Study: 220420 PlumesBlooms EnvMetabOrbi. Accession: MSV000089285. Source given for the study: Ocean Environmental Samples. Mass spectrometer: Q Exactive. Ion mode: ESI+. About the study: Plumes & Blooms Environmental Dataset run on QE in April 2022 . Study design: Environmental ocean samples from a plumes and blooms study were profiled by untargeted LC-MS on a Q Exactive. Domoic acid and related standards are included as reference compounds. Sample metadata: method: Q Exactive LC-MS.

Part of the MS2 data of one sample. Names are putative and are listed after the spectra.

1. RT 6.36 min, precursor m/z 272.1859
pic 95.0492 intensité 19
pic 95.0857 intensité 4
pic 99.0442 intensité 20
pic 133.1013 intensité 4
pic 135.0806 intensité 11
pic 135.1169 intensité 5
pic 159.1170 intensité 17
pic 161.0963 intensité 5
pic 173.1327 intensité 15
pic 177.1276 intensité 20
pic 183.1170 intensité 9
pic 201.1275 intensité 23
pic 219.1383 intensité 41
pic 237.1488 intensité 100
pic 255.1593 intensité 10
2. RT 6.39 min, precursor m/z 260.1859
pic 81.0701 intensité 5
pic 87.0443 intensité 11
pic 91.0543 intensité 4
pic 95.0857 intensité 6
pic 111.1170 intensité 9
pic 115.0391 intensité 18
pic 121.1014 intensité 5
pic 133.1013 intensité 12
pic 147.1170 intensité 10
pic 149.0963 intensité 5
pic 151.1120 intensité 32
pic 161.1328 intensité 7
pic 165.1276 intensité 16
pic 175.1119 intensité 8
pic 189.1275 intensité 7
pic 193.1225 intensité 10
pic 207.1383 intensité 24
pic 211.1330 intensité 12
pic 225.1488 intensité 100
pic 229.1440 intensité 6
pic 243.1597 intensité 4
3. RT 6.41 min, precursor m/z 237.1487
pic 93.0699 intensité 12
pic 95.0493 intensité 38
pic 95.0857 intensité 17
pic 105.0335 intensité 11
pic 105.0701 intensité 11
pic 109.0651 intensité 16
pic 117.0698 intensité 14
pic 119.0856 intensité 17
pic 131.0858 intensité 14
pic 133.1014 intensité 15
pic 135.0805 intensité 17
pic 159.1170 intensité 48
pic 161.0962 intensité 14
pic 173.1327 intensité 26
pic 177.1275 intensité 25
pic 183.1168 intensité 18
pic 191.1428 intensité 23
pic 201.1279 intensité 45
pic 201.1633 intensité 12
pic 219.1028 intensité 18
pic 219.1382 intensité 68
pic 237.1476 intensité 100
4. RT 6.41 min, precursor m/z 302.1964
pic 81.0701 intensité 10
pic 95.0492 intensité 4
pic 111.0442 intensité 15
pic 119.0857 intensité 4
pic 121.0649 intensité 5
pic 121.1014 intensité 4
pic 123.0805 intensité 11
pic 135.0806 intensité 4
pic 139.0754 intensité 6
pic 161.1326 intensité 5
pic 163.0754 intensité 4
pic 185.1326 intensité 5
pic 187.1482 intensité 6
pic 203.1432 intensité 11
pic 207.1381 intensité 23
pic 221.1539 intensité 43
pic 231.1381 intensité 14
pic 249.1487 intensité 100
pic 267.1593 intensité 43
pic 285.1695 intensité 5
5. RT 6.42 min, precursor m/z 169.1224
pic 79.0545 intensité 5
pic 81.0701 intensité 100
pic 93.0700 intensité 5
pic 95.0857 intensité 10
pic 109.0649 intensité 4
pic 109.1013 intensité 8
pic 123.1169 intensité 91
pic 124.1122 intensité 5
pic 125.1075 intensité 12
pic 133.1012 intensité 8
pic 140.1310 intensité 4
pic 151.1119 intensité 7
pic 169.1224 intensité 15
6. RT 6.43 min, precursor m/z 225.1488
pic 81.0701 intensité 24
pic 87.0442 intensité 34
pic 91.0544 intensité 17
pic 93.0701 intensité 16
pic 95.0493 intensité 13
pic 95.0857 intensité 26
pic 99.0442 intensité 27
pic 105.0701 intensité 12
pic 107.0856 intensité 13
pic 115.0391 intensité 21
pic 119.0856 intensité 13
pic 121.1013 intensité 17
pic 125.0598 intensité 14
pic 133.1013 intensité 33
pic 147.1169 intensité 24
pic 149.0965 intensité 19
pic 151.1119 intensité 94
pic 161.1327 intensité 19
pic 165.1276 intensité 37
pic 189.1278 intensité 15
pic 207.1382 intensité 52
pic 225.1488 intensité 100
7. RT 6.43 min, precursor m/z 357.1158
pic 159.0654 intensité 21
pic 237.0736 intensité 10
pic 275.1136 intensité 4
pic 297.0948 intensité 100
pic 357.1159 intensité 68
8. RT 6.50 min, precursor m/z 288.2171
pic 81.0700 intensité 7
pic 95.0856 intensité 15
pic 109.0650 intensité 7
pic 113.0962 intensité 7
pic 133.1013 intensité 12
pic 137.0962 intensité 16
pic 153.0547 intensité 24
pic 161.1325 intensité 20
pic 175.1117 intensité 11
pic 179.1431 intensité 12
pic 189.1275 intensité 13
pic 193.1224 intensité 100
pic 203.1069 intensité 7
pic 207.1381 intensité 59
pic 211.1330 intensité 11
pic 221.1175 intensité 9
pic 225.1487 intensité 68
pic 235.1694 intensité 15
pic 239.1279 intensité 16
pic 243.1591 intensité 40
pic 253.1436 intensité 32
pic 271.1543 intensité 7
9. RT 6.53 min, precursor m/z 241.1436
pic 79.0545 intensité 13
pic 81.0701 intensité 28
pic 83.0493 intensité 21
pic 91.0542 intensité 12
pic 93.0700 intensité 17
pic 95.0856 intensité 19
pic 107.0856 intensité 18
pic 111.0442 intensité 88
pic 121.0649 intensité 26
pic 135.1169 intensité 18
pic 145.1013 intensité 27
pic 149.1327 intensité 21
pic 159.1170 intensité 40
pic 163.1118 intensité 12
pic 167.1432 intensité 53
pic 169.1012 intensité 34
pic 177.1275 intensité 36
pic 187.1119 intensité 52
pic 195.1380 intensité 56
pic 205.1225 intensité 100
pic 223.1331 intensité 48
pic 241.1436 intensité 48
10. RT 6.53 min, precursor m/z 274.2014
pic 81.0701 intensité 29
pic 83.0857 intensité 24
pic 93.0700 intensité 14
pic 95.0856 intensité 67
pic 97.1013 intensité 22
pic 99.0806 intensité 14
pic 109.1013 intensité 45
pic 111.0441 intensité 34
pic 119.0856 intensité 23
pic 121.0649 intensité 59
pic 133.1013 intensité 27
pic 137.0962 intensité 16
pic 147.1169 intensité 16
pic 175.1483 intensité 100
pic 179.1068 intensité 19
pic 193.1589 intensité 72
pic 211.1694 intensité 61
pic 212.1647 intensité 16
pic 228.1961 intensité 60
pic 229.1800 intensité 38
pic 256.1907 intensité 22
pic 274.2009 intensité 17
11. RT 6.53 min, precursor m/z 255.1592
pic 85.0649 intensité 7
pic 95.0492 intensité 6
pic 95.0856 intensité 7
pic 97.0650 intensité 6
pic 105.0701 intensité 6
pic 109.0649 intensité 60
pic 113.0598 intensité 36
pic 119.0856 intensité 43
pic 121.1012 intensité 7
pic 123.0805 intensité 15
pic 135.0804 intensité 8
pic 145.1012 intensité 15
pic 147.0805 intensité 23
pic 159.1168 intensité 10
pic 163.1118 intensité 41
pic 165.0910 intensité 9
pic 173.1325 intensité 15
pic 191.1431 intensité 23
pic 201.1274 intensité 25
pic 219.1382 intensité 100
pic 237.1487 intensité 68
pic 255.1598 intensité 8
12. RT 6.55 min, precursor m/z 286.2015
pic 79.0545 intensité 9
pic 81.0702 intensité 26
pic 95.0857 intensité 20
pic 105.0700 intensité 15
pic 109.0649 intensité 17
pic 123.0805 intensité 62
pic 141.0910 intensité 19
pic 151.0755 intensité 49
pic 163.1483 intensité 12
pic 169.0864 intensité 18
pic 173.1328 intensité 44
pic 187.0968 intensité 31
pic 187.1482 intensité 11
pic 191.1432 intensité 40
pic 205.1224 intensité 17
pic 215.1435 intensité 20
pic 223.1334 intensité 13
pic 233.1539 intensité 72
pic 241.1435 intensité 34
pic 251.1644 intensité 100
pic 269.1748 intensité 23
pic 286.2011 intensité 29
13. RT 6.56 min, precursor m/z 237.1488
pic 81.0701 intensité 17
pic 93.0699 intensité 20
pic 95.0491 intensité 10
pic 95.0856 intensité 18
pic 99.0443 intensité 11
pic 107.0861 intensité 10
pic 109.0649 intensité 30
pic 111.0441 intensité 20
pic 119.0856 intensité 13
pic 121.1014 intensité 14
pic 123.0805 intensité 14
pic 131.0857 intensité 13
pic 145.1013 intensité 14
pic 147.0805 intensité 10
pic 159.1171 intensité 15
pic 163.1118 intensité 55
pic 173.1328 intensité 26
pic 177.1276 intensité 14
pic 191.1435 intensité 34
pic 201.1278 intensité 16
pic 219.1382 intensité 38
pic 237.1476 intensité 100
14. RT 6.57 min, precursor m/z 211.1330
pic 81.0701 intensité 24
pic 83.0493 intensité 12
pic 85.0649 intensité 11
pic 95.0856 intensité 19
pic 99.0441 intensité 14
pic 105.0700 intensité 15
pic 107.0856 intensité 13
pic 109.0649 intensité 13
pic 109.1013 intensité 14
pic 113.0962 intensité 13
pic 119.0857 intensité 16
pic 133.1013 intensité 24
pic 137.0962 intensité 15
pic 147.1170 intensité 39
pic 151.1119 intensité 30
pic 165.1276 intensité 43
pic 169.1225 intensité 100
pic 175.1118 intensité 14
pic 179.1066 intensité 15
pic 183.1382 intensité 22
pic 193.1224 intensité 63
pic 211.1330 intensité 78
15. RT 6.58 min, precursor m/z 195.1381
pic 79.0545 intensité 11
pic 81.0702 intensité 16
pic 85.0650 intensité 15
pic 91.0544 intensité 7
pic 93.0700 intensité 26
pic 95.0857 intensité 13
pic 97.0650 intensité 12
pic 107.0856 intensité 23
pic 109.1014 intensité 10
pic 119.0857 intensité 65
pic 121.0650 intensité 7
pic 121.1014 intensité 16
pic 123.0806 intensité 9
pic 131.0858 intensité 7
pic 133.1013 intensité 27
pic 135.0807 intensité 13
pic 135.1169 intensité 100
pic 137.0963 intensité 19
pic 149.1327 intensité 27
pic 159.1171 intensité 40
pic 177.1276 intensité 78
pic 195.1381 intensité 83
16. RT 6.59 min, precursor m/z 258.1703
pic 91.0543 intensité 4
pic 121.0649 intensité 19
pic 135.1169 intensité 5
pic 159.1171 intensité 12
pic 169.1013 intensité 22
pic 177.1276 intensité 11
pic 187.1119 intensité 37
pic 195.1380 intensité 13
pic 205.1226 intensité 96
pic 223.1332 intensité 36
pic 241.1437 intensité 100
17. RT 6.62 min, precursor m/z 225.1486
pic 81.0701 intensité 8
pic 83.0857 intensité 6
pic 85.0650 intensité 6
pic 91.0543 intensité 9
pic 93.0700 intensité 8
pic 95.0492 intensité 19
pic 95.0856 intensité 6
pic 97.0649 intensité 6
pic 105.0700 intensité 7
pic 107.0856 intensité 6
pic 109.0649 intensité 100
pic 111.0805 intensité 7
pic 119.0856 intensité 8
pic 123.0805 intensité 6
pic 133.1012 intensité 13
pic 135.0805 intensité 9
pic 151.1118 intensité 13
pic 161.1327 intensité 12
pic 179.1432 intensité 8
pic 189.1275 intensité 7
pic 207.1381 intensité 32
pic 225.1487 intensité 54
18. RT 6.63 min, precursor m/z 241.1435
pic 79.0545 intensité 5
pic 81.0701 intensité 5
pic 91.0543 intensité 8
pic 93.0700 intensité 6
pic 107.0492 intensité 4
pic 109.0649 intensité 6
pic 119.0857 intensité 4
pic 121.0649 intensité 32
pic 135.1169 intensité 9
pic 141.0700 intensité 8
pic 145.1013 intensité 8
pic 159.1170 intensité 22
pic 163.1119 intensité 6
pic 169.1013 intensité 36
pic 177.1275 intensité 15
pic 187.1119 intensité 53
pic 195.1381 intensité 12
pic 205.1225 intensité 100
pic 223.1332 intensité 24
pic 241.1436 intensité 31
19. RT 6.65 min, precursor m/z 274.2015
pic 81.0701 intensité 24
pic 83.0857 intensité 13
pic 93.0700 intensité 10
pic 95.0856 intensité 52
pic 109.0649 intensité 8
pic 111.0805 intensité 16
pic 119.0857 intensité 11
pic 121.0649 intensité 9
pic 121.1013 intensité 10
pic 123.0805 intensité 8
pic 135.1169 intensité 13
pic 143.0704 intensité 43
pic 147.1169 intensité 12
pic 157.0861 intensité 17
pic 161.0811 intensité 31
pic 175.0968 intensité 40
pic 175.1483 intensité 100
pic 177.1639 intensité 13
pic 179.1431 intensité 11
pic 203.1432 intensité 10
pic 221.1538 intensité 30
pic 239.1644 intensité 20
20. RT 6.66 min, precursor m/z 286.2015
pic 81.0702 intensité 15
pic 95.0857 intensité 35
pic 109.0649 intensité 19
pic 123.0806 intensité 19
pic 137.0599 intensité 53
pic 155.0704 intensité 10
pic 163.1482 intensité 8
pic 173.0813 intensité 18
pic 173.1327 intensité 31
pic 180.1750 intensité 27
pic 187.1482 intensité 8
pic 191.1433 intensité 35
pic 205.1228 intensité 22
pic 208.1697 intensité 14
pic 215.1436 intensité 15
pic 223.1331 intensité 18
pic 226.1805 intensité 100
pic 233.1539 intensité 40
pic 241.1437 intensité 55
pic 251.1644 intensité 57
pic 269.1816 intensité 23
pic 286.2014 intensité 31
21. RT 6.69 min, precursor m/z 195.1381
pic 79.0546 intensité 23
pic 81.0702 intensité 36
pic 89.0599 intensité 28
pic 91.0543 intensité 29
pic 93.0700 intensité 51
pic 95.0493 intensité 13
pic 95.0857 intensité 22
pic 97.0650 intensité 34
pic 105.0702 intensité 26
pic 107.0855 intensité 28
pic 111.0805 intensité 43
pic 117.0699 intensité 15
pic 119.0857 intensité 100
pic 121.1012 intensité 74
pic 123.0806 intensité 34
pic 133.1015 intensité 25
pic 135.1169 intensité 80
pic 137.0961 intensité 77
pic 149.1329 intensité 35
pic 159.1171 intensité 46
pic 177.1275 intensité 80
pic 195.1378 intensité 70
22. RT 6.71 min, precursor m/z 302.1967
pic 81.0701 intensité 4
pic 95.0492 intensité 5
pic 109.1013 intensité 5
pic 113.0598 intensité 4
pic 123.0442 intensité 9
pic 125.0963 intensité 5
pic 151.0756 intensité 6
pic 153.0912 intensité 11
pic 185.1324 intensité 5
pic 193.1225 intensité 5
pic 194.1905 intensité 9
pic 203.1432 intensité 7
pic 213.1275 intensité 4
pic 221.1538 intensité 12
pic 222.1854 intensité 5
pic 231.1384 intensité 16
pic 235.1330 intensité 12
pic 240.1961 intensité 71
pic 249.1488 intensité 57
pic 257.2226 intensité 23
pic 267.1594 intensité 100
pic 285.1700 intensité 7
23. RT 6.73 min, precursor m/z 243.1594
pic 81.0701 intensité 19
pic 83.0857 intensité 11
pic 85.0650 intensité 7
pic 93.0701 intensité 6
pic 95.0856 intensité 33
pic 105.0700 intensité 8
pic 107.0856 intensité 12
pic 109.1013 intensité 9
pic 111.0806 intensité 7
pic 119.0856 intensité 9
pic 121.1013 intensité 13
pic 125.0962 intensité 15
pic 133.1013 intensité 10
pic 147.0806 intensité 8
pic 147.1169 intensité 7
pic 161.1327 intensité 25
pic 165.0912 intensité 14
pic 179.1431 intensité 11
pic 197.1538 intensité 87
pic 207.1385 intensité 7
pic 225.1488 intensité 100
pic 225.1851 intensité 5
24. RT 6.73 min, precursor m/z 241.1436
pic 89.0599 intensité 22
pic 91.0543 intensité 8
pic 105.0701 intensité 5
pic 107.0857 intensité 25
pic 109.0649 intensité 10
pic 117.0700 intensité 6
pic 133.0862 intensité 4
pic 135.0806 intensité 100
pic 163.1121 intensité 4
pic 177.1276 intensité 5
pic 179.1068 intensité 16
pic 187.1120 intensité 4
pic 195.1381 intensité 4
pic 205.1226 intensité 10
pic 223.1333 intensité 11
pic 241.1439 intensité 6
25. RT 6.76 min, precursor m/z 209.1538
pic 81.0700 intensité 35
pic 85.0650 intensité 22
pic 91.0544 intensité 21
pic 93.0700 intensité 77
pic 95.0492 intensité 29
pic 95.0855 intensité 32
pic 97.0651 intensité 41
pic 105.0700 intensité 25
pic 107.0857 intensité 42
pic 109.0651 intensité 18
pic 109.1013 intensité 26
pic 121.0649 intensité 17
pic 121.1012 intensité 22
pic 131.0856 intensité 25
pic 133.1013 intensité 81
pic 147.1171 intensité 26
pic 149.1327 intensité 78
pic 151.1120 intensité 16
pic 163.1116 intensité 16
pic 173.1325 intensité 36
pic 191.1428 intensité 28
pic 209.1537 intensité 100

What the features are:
1 (272.1859): Ion C14H26NO4+, likely [M+NH4]+ of C14H22O4; structure open.
Assigned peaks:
- 95.0492: C6H7O+ loss of C8H19NO3
- 95.0857: C7H11+ loss of C7H15NO4
- 99.0442: C5H7O2+ loss of C9H19NO2
- 135.0806: C9H11O+ loss of C5H15NO3
- 135.1169: C10H15+ loss of C4H11NO4
- 159.1170: C12H15+ loss of C2H11NO4
- 161.0963: C11H13O+ loss of C3H13NO3
- 173.1327: C13H17+ loss of CH9NO4
- 177.1276: C12H17O+ loss of C2H9NO3
- 183.1170: C14H15+ loss of H11NO4
- 201.1275: C14H17O+ loss of H9NO3
- 219.1383: C14H19O2+ loss of 2 H2O + NH3
- 237.1488: C14H21O3+ loss of H2O + NH3
- 255.1593: C14H23O4+ loss of NH3
2 (260.1859): Ion formula C13H26NO4+; adduct and structure open.
Assigned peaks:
- 81.0701: C6H9+ loss of C7H17NO4
- 87.0443: C4H7O2+ loss of C9H19NO2
- 91.0543: C7H7+ loss of C6H19NO4
- 95.0857: C7H11+ loss of C6H15NO4
- 111.1170: C8H15+ loss of C5H11NO4
- 115.0391: C5H7O3+ loss of C8H19NO
- 147.1170: C11H15+ loss of C2H11NO4
- 149.0963: C10H13O+ loss of C3H13NO3
- 151.1120: C10H15O+ loss of C3H11NO3
- 161.1328: C12H17+ loss of CH9NO4
- 165.1276: C11H17O+ loss of C2H9NO3
- 175.1119: C12H15O+ loss of CH11NO3
- 189.1275: C13H17O+ loss of H9NO3
- 193.1225: C12H17O2+ loss of CH9NO2
- 207.1383: C13H19O2+ loss of 2 H2O + NH3
- 211.1330: C12H19O3+ loss of CH7NO
- 225.1488: C13H21O3+ loss of H2O + NH3
- 229.1440: C12H21O4+ loss of CH5N
- 243.1597: C13H23O4+ loss of NH3
3 (237.1487): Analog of Damsin (C=C1C(=O)OC2C1CCC(C)C1CCC(=O)C12C); mass difference -12.0000, -C. Ion C14H21O3+, neutral C14H20O3. Treat the relationship as a lead only. Possibly an in-source product of 1.
Assigned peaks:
- 93.0699: C7H9+ loss of C7H12O3
- 95.0857: C7H11+ loss of C7H10O3
- 105.0701: C8H9+ loss of C6H12O3
- 109.0651: C7H9O+ loss of C7H12O2
- 117.0698: C9H9+ loss of C5H12O3
- 119.0856: C9H11+ loss of C5H10O3
- 131.0858: C10H11+ loss of C4H10O3
- 135.0805: C9H11O+ loss of C5H10O2
- 159.1170: C12H15+ loss of C2H6O3
- 161.0962: C11H13O+ loss of C3H8O2
- 173.1327: C13H17+ loss of CH2O2 + H2O
- 177.1275: C12H17O+ loss of C2H4O2
- 183.1168: C14H15+ loss of 3 H2O
- 191.1428: C13H19O+ loss of CH2O2
- 201.1279: C14H17O+ loss of 2 H2O
- 219.1382: C14H19O2+ loss of H2O
- 237.1476: C14H21O3+ precursor
4 (302.1964): Ion C15H28NO5+, likely [M+NH4]+ of C15H24O5; structure open. Confidence 0.98.
Assigned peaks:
- 81.0701: C6H9+
- 95.0492: C6H7O+
- 111.0442: C6H7O2+ loss of C9H21NO3
- 119.0857: C9H11+ loss of C6H17NO5
- 121.0649: C8H9O+ loss of C7H19NO4
- 123.0805: C8H11O+ loss of C7H17NO4
- 135.0806: C9H11O+ loss of C6H17NO4
- 139.0754: C8H11O2+ loss of C7H17NO3
- 161.1326: C12H17+ loss of C3H11NO5
- 163.0754: C10H11O2+ loss of C5H17NO3
- 185.1326: C14H17+ loss of CH11NO5
- 187.1482: C14H19+ loss of CH9NO5
- 203.1432: C14H19O+ loss of CH9NO4
- 207.1381: C13H19O2+ loss of C2H9NO3
- 221.1539: C14H21O2+ loss of CH7NO3
- 231.1381: C15H19O2+ loss of H9NO3
- 249.1487: C15H21O3+ loss of 2 H2O + NH3
- 267.1593: C15H23O4+ loss of H2O + NH3
- 285.1695: C15H25O5+ loss of NH3
5 (169.1224): Ion C10H17O2+, likely [M+H]+ of C10H16O2; structure open. Confidence 0.79.
Chance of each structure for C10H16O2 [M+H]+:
- Chrysanthemic acid, CC(C)=CC1C(C(=O)O)C1(C)C (5%)
- CC1COC(=O)C2C(C)CCC12 (5%)
- not listed (90%)
Assigned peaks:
- 79.0545: C6H7+ loss of C4H10O2
- 81.0701: C6H9+ loss of C4H8O2
- 93.0700: C7H9+ loss of C3H8O2
- 95.0857: C7H11+ loss of C3H6O2
- 109.0649: C7H9O+ loss of C3H8O
- 109.1013: C8H13+ loss of C2H4O2
- 123.1169: C9H15+ loss of CH2O2
- 151.1119: C10H15O+ loss of H2O
- 169.1224: C10H17O2+ precursor
6 (225.1488): Ion formula C13H21O3+; adduct and structure open.
Assigned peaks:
- 81.0701: C6H9+ loss of C7H12O3
- 87.0442: C4H7O2+ loss of C9H14O
- 91.0544: C7H7+ loss of C6H14O3
- 93.0701: C7H9+ loss of C6H12O3
- 95.0493: C6H7O+ loss of C7H14O2
- 95.0857: C7H11+ loss of C6H10O3
- 99.0442: C5H7O2+ loss of C8H14O
- 105.0701: C8H9+ loss of C5H12O3
- 107.0856: C8H11+ loss of C5H10O3
- 115.0391: C5H7O3+ loss of C8H14
- 119.0856: C9H11+ loss of C4H10O3
- 125.0598: C7H9O2+ loss of C6H12O
- 147.1169: C11H15+ loss of C2H6O3
- 149.0965: C10H13O+ loss of C3H8O2
- 151.1119: C10H15O+ loss of C3H6O2
- 161.1327: C12H17+ loss of CH2O2 + H2O
- 165.1276: C11H17O+ loss of C2H4O2
- 189.1278: C13H17O+ loss of 2 H2O
- 207.1382: C13H19O2+ loss of H2O
- 225.1488: C13H21O3+ precursor
7 (357.1158): Ion C14H22NaO9+, likely [M+Na]+ of C14H22O9; structure open. Confidence 1.00.
Chance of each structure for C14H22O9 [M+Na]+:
- [2-acetyloxy-3-(2,3-diacetyloxypropoxy)propyl] acetate, CC(=O)OCC(COCC(COC(C)=O)OC(C)=O)OC(C)=O (43%)
- CC(=O)OCC(COC(C)=O)OCC(COC(C)=O)OC(C)=O (13%)
- CC(=O)OCC(COC(C)=O)OC(COC(C)=O)COC(C)=O (9%)
- not listed (35%)
Assigned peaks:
- 159.0654: C7H11O4+ loss of C7H11NaO5
- 237.0736: C10H14NaO5+ loss of C4H8O4
- 275.1136: C12H19O7+ loss of C2H3NaO2
- 297.0948: C12H18NaO7+ loss of C2H4O2
- 357.1159: C14H22NaO9+ precursor
8 (288.2171): Ion C15H30NO4+, likely [M+NH4]+ of C15H26O4; structure open.
Assigned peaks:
- 81.0700: C6H9+
- 95.0856: C7H11+ loss of C8H19NO4
- 109.0650: C7H9O+ loss of C8H21NO3
- 113.0962: C7H13O+ loss of C8H17NO3
- 137.0962: C9H13O+ loss of C6H17NO3
- 153.0547: C8H9O3+ loss of C7H21NO
- 161.1325: C12H17+ loss of C3H13NO4
- 175.1117: C12H15O+ loss of C3H15NO3
- 179.1431: C12H19O+ loss of C3H11NO3
- 189.1275: C13H17O+ loss of C2H13NO3
- 193.1224: C12H17O2+ loss of C3H13NO2
- 207.1381: C13H19O2+ loss of C2H11NO2
- 211.1330: C12H19O3+ loss of C3H11NO
- 225.1487: C13H21O3+ loss of C2H9NO
- 235.1694: C15H23O2+ loss of 2 H2O + NH3
- 243.1591: C13H23O4+ loss of C2H7N
9 (241.1436): Ion formula C13H21O4+; adduct and structure open.
Assigned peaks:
- 79.0545: C6H7+ loss of C7H14O4
- 81.0701: C6H9+ loss of C7H12O4
- 83.0493: C5H7O+ loss of C8H14O3
- 91.0542: C7H7+ loss of C6H14O4
- 93.0700: C7H9+ loss of C6H12O4
- 95.0856: C7H11+ loss of C6H10O4
- 107.0856: C8H11+ loss of C5H10O4
- 111.0442: C6H7O2+ loss of C7H14O2
- 121.0649: C8H9O+ loss of C5H12O3
- 135.1169: C10H15+ loss of C3H6O4
- 145.1013: C11H13+ loss of C2H8O4
- 149.1327: C11H17+ loss of C2H4O4
- 159.1170: C12H15+ loss of CH6O4
- 163.1118: C11H15O+ loss of C2H6O3
- 167.1432: C11H19O+ loss of C2H2O3
- 169.1012: C13H13+ loss of H8O4
- 177.1275: C12H17O+ loss of CH2O2 + H2O
- 187.1119: C13H15O+ loss of 3 H2O
- 195.1380: C12H19O2+ loss of CH2O2
- 205.1225: C13H17O2+ loss of 2 H2O
- 223.1331: C13H19O3+ loss of H2O
- 241.1436: C13H21O4+ precursor
10 (274.2014): Ion formula C14H28NO4+; adduct and structure open. Confidence 1.00.
Assigned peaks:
- 81.0701: C6H9+ loss of C8H19NO4
- 83.0857: C6H11+ loss of C8H17NO4
- 93.0700: C7H9+ loss of C7H19NO4
- 95.0856: C7H11+ loss of C7H17NO4
- 97.1013: C7H13+ loss of C7H15NO4
- 99.0806: C6H11O+ loss of C8H17NO3
- 109.1013: C8H13+ loss of C6H15NO4
- 111.0441: C6H7O2+ loss of C8H21NO2
- 119.0856: C9H11+ loss of C5H17NO4
- 121.0649: C8H9O+ loss of C6H19NO3
- 137.0962: C9H13O+ loss of C5H15NO3
- 147.1169: C11H15+ loss of C3H13NO4
- 175.1483: C13H19+ loss of CH9NO4
- 179.1068: C11H15O2+ loss of C3H13NO2
- 193.1589: C13H21O+ loss of CH7NO3
- 211.1694: C13H23O2+ loss of CH5NO2
- 212.1647: C12H22NO2+ loss of C2H6O2
- 228.1961: C13H26NO2+ loss of CH2O2
- 229.1800: C13H25O3+ loss of CH3NO
- 256.1907: C14H26NO3+ loss of H2O
- 274.2009: C14H28NO4+ precursor
11 (255.1592): Ion C14H23O4+, likely [M+H]+ of C14H22O4; structure open. Confidence 0.83.
Chance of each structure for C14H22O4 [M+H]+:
- tetradecane-3,6,9,12-tetrone, CCC(=O)CCC(=O)CCC(=O)CCC(=O)CC (10%)
- not listed (90%)
Assigned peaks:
- 85.0649: C5H9O+ loss of C9H14O3
- 95.0492: C6H7O+ loss of C8H16O3
- 95.0856: C7H11+ loss of C7H12O4
- 97.0650: C6H9O+ loss of C8H14O3
- 105.0701: C8H9+ loss of C6H14O4
- 109.0649: C7H9O+ loss of C7H14O3
- 113.0598: C6H9O2+ loss of C8H14O2
- 119.0856: C9H11+ loss of C5H12O4
- 123.0805: C8H11O+ loss of C6H12O3
- 135.0804: C9H11O+ loss of C5H12O3
- 145.1012: C11H13+ loss of C3H10O4
- 159.1168: C12H15+ loss of C2H8O4
- 163.1118: C11H15O+ loss of C3H8O3
- 165.0910: C10H13O2+ loss of C4H10O2
- 173.1325: C13H17+ loss of CH6O4
- 191.1431: C13H19O+ loss of CH2O2 + H2O
- 201.1274: C14H17O+ loss of 3 H2O
- 219.1382: C14H19O2+ loss of 2 H2O
- 237.1487: C14H21O3+ loss of H2O
- 255.1598: C14H23O4+ precursor
12 (286.2015): Ion formula C15H28NO4+; adduct and structure open.
Assigned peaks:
- 79.0545: C6H7+
- 81.0702: C6H9+
- 95.0857: C7H11+ loss of C8H17NO4
- 105.0700: C8H9+ loss of C7H19NO4
- 109.0649: C7H9O+ loss of C8H19NO3
- 123.0805: C8H11O+ loss of C7H17NO3
- 141.0910: C8H13O2+ loss of C7H15NO2
- 151.0755: C9H11O2+ loss of C6H17NO2
- 163.1483: C12H19+ loss of C3H9NO4
- 169.0864: C9H13O3+ loss of C6H15NO
- 173.1328: C13H17+ loss of C2H11NO4
- 187.0968: C9H15O4+ loss of C6H13N
- 187.1482: C14H19+ loss of CH9NO4
- 191.1432: C13H19O+ loss of C2H9NO3
- 205.1224: C13H17O2+ loss of C2H11NO2
- 215.1435: C15H19O+ loss of H9NO3
- 223.1334: C13H19O3+ loss of C2H9NO
- 233.1539: C15H21O2+ loss of 2 H2O + NH3
- 241.1435: C13H21O4+ loss of C2H7N
- 251.1644: C15H23O3+ loss of H2O + NH3
- 269.1748: C15H25O4+ loss of NH3
- 286.2011: C15H28NO4+ precursor
13 (237.1488): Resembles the [M+H-H2O]+ spectrum of Walleminone (C=C1CC(O)C(O)C(C)C(=O)CC2C1CC2(C)C, m/z 235.1693); the precursor differs by +O -CH2. Ion formula C14H21O3+. Treat the relationship as a lead only. Possibly an in-source product of 11.
Assigned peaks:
- 81.0701: C6H9+ loss of C8H12O3
- 93.0699: C7H9+ loss of C7H12O3
- 95.0491: C6H7O+ loss of C8H14O2
- 95.0856: C7H11+ loss of C7H10O3
- 107.0861: C8H11+ loss of C6H10O3
- 109.0649: C7H9O+ loss of C7H12O2
- 111.0441: C6H7O2+ loss of C8H14O
- 119.0856: C9H11+ loss of C5H10O3
- 123.0805: C8H11O+ loss of C6H10O2
- 131.0857: C10H11+ loss of C4H10O3
- 145.1013: C11H13+ loss of C3H8O3
- 147.0805: C10H11O+ loss of C4H10O2
- 159.1171: C12H15+ loss of C2H6O3
- 163.1118: C11H15O+ loss of C3H6O2
- 173.1328: C13H17+ loss of CH2O2 + H2O
- 177.1276: C12H17O+ loss of C2H4O2
- 191.1435: C13H19O+ loss of CH2O2
- 201.1278: C14H17O+ loss of 2 H2O
- 219.1382: C14H19O2+ loss of H2O
- 237.1476: C14H21O3+ precursor
14 (211.1330): Ion formula C12H19O3+; adduct and structure open.
Assigned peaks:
- 81.0701: C6H9+ loss of C6H10O3
- 83.0493: C5H7O+ loss of C7H12O2
- 85.0649: C5H9O+ loss of C7H10O2
- 95.0856: C7H11+ loss of C5H8O3
- 99.0441: C5H7O2+ loss of C7H12O
- 105.0700: C8H9+ loss of C4H10O3
- 107.0856: C8H11+ loss of C4H8O3
- 109.0649: C7H9O+ loss of C5H10O2
- 109.1013: C8H13+ loss of C4H6O3
- 113.0962: C7H13O+ loss of C5H6O2
- 119.0857: C9H11+ loss of C3H8O3
- 137.0962: C9H13O+ loss of C3H6O2
- 147.1170: C11H15+ loss of CH2O2 + H2O
- 151.1119: C10H15O+ loss of C2H4O2
- 165.1276: C11H17O+ loss of CH2O2
- 169.1225: C10H17O2+ loss of C2H2O
- 175.1118: C12H15O+ loss of 2 H2O
- 179.1066: C11H15O2+ loss of CH4O
- 183.1382: C11H19O2+ loss of CO
- 193.1224: C12H17O2+ loss of H2O
- 211.1330: C12H19O3+ precursor
15 (195.1381): Ion formula C12H19O2+; adduct and structure open. Confidence 1.00.
Assigned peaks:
- 79.0545: C6H7+ loss of C6H12O2
- 81.0702: C6H9+ loss of C6H10O2
- 85.0650: C5H9O+ loss of C7H10O
- 91.0544: C7H7+ loss of C5H12O2
- 93.0700: C7H9+ loss of C5H10O2
- 95.0857: C7H11+ loss of C5H8O2
- 97.0650: C6H9O+ loss of C6H10O
- 107.0856: C8H11+ loss of C4H8O2
- 109.1014: C8H13+ loss of C4H6O2
- 119.0857: C9H11+ loss of C3H8O2
- 121.0650: C8H9O+ loss of C4H10O
- 123.0806: C8H11O+ loss of C4H8O
- 131.0858: C10H11+ loss of C2H8O2
- 135.0807: C9H11O+ loss of C3H8O
- 135.1169: C10H15+ loss of C2H4O2
- 137.0963: C9H13O+ loss of C3H6O
- 149.1327: C11H17+ loss of CH2O2
- 159.1171: C12H15+ loss of 2 H2O
- 177.1276: C12H17O+ loss of H2O
- 195.1381: C12H19O2+ precursor
16 (258.1703): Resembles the [M+NH4]+ spectrum of Isolactarorufin (CC1(C)CC2C(C1)C(C)(O)C13CC1(COC3=O)C2O, m/z 284.1856); the precursor differs by -C2H2. Likely C13H20O4, observed as [M+NH4]+. Most simply C2H2 fewer, position undetermined. Treat the relationship as a lead only.
Assigned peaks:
- 91.0543: C7H7+ loss of C6H17NO4
- 121.0649: C8H9O+ loss of C5H15NO3
- 135.1169: C10H15+ loss of C3H9NO4
- 159.1171: C12H15+ loss of CH9NO4
- 177.1276: C12H17O+ loss of CH7NO3
- 187.1119: C13H15O+ loss of H9NO3
- 195.1380: C12H19O2+ loss of CH5NO2
- 205.1226: C13H17O2+ loss of 2 H2O + NH3
- 223.1332: C13H19O3+ loss of H2O + NH3
- 241.1437: C13H21O4+ loss of NH3
17 (225.1486): Ion formula C13H21O3+; adduct and structure open.
Assigned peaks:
- 81.0701: C6H9+ loss of C7H12O3
- 83.0857: C6H11+ loss of C7H10O3
- 85.0650: C5H9O+ loss of C8H12O2
- 91.0543: C7H7+ loss of C6H14O3
- 93.0700: C7H9+ loss of C6H12O3
- 95.0492: C6H7O+ loss of C7H14O2
- 95.0856: C7H11+ loss of C6H10O3
- 97.0649: C6H9O+ loss of C7H12O2
- 105.0700: C8H9+ loss of C5H12O3
- 107.0856: C8H11+ loss of C5H10O3
- 109.0649: C7H9O+ loss of C6H12O2
- 111.0805: C7H11O+ loss of C6H10O2
- 119.0856: C9H11+ loss of C4H10O3
- 123.0805: C8H11O+ loss of C5H10O2
- 135.0805: C9H11O+ loss of C4H10O2
- 151.1118: C10H15O+ loss of C3H6O2
- 161.1327: C12H17+ loss of CH2O2 + H2O
- 179.1432: C12H19O+ loss of CH2O2
- 189.1275: C13H17O+ loss of 2 H2O
- 207.1381: C13H19O2+ loss of H2O
- 225.1487: C13H21O3+ precursor
18 (241.1435): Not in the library, but it fragments like 5,8-Dihydroxy-3,5,8-trimethyl-4a,5,6,7,7a,8,9,9a-octahydroazuleno[6,5-b]furan-2(4H)-one (CC1=C2CC3C(CCC3(C)O)C(C)(O)CC2OC1=O) offset by -26.0157 = -C2H2. Ion C13H21O4+, neutral C13H20O4. The scaffold is a hypothesis. Possibly an in-source product of 16.
Assigned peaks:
- 79.0545: C6H7+ loss of C7H14O4
- 81.0701: C6H9+ loss of C7H12O4
- 93.0700: C7H9+ loss of C6H12O4
- 119.0857: C9H11+ loss of C4H10O4
- 121.0649: C8H9O+ loss of C5H12O3
- 135.1169: C10H15+ loss of C3H6O4
- 145.1013: C11H13+ loss of C2H8O4
- 159.1170: C12H15+ loss of CH6O4
- 163.1119: C11H15O+ loss of C2H6O3
- 169.1013: C13H13+ loss of H8O4
- 177.1275: C12H17O+ loss of CH2O2 + H2O
- 187.1119: C13H15O+ loss of 3 H2O
- 205.1225: C13H17O2+ loss of 2 H2O
- 223.1332: C13H19O3+ loss of H2O
- 241.1436: C13H21O4+ precursor
19 (274.2015): Ion formula C14H28NO4+; adduct and structure open.
Assigned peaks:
- 81.0701: C6H9+ loss of C8H19NO4
- 83.0857: C6H11+ loss of C8H17NO4
- 93.0700: C7H9+ loss of C7H19NO4
- 95.0856: C7H11+ loss of C7H17NO4
- 109.0649: C7H9O+ loss of C7H19NO3
- 111.0805: C7H11O+ loss of C7H17NO3
- 119.0857: C9H11+ loss of C5H17NO4
- 121.0649: C8H9O+ loss of C6H19NO3
- 123.0805: C8H11O+ loss of C6H17NO3
- 135.1169: C10H15+ loss of C4H13NO4
- 143.0704: C7H11O3+ loss of C7H17NO
- 147.1169: C11H15+ loss of C3H13NO4
- 157.0861: C8H13O3+ loss of C6H15NO
- 161.0811: C7H13O4+ loss of C7H15N
- 175.0968: C8H15O4+ loss of C6H13N
- 175.1483: C13H19+ loss of CH9NO4
- 177.1639: C13H21+ loss of CH7NO4
- 179.1431: C12H19O+ loss of C2H9NO3
- 203.1432: C14H19O+ loss of H9NO3
- 221.1538: C14H21O2+ loss of 2 H2O + NH3
- 239.1644: C14H23O3+ loss of H2O + NH3
20 (286.2015): Ion formula C15H28NO4+; adduct and structure open.
Assigned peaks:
- 81.0702: C6H9+
- 95.0857: C7H11+ loss of C8H17NO4
- 109.0649: C7H9O+ loss of C8H19NO3
- 123.0806: C8H11O+ loss of C7H17NO3
- 137.0599: C8H9O2+ loss of C7H19NO2
- 155.0704: C8H11O3+ loss of C7H17NO
- 163.1482: C12H19+ loss of C3H9NO4
- 173.0813: C8H13O4+ loss of C7H15N
- 173.1327: C13H17+ loss of C2H11NO4
- 180.1750: C12H22N+ loss of C3H6O4
- 187.1482: C14H19+ loss of CH9NO4
- 191.1433: C13H19O+ loss of C2H9NO3
- 205.1228: C13H17O2+ loss of C2H11NO2
- 208.1697: C13H22NO+ loss of C2H6O3
- 215.1436: C15H19O+ loss of H9NO3
- 223.1331: C13H19O3+ loss of C2H9NO
- 226.1805: C13H24NO2+ loss of C2H4O2
- 233.1539: C15H21O2+ loss of 2 H2O + NH3
- 241.1437: C13H21O4+ loss of C2H7N
- 251.1644: C15H23O3+ loss of H2O + NH3
- 286.2014: C15H28NO4+ precursor
21 (195.1381): Ion formula C12H19O2+; adduct and structure open. Confidence 1.00.
Assigned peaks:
- 79.0546: C6H7+ loss of C6H12O2
- 81.0702: C6H9+ loss of C6H10O2
- 91.0543: C7H7+ loss of C5H12O2
- 93.0700: C7H9+ loss of C5H10O2
- 95.0493: C6H7O+ loss of C6H12O
- 95.0857: C7H11+ loss of C5H8O2
- 97.0650: C6H9O+ loss of C6H10O
- 105.0702: C8H9+ loss of C4H10O2
- 107.0855: C8H11+ loss of C4H8O2
- 111.0805: C7H11O+ loss of C5H8O
- 117.0699: C9H9+ loss of C3H10O2
- 119.0857: C9H11+ loss of C3H8O2
- 123.0806: C8H11O+ loss of C4H8O
- 135.1169: C10H15+ loss of C2H4O2
- 137.0961: C9H13O+ loss of C3H6O
- 149.1329: C11H17+ loss of CH2O2
- 159.1171: C12H15+ loss of 2 H2O
- 177.1275: C12H17O+ loss of H2O
- 195.1378: C12H19O2+ precursor
22 (302.1967): Ion formula C15H28NO5+; adduct and structure open. Confidence 1.00.
Assigned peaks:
- 81.0701: C6H9+
- 95.0492: C6H7O+
- 109.1013: C8H13+ loss of C7H15NO5
- 113.0598: C6H9O2+ loss of C9H19NO3
- 123.0442: C7H7O2+ loss of C8H21NO3
- 125.0963: C8H13O+ loss of C7H15NO4
- 151.0756: C9H11O2+ loss of C6H17NO3
- 153.0912: C9H13O2+ loss of C6H15NO3
- 185.1324: C14H17+ loss of CH11NO5
- 193.1225: C12H17O2+ loss of C3H11NO3
- 194.1905: C13H24N+ loss of C2H4O5
- 203.1432: C14H19O+ loss of CH9NO4
- 213.1275: C15H17O+ loss of H11NO4
- 221.1538: C14H21O2+ loss of CH7NO3
- 222.1854: C14H24NO+ loss of CH4O4
- 231.1384: C15H19O2+ loss of H9NO3
- 235.1330: C14H19O3+ loss of CH9NO2
- 240.1961: C14H26NO2+ loss of CH2O3
- 249.1488: C15H21O3+ loss of 2 H2O + NH3
- 267.1594: C15H23O4+ loss of H2O + NH3
- 285.1700: C15H25O5+ loss of NH3
23 (243.1594): Ion C13H23O4+, likely [M+H]+ of C13H22O4; structure open.
Assigned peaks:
- 81.0701: C6H9+ loss of C7H14O4
- 83.0857: C6H11+ loss of C7H12O4
- 85.0650: C5H9O+ loss of C8H14O3
- 93.0701: C7H9+ loss of C6H14O4
- 95.0856: C7H11+ loss of C6H12O4
- 105.0700: C8H9+ loss of C5H14O4
- 107.0856: C8H11+ loss of C5H12O4
- 109.1013: C8H13+ loss of C5H10O4
- 111.0806: C7H11O+ loss of C6H12O3
- 119.0856: C9H11+ loss of C4H12O4
- 125.0962: C8H13O+ loss of C5H10O3
- 147.0806: C10H11O+ loss of C3H12O3
- 147.1169: C11H15+ loss of C2H8O4
- 161.1327: C12H17+ loss of CH6O4
- 165.0912: C10H13O2+ loss of C3H10O2
- 179.1431: C12H19O+ loss of CH2O2 + H2O
- 197.1538: C12H21O2+ loss of CH2O2
- 207.1385: C13H19O2+ loss of 2 H2O
- 225.1488: C13H21O3+ loss of H2O
24 (241.1436): Ion formula C13H21O4+; adduct and structure open.
Assigned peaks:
- 89.0599: C4H9O2+ loss of C9H12O2
- 91.0543: C7H7+ loss of C6H14O4
- 105.0701: C8H9+ loss of C5H12O4
- 107.0857: C8H11+ loss of C5H10O4
- 109.0649: C7H9O+ loss of C6H12O3
- 117.0700: C9H9+ loss of C4H12O4
- 135.0806: C9H11O+ loss of C4H10O3
- 163.1121: C11H15O+ loss of C2H6O3
- 177.1276: C12H17O+ loss of CH2O2 + H2O
- 179.1068: C11H15O2+ loss of C2H6O2
- 187.1120: C13H15O+ loss of 3 H2O
- 195.1381: C12H19O2+ loss of CH2O2
- 205.1226: C13H17O2+ loss of 2 H2O
- 223.1333: C13H19O3+ loss of H2O
- 241.1439: C13H21O4+ precursor
25 (209.1538): Ion formula C13H21O2+; adduct and structure open. Confidence 1.00.
Assigned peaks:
- 81.0700: C6H9+ loss of C7H12O2
- 85.0650: C5H9O+ loss of C8H12O
- 91.0544: C7H7+ loss of C6H14O2
- 93.0700: C7H9+ loss of C6H12O2
- 95.0492: C6H7O+ loss of C7H14O
- 95.0855: C7H11+ loss of C6H10O2
- 97.0651: C6H9O+ loss of C7H12O
- 105.0700: C8H9+ loss of C5H12O2
- 107.0857: C8H11+ loss of C5H10O2
- 109.0651: C7H9O+ loss of C6H12O
- 109.1013: C8H13+ loss of C5H8O2
- 121.0649: C8H9O+ loss of C5H12O
- 131.0856: C10H11+ loss of C3H10O2
- 147.1171: C11H15+ loss of C2H6O2
- 149.1327: C11H17+ loss of C2H4O2
- 151.1120: C10H15O+ loss of C3H6O
- 163.1116: C11H15O+ loss of C2H6O
- 173.1325: C13H17+ loss of 2 H2O
- 191.1428: C13H19O+ loss of H2O
- 209.1537: C13H21O2+ precursor
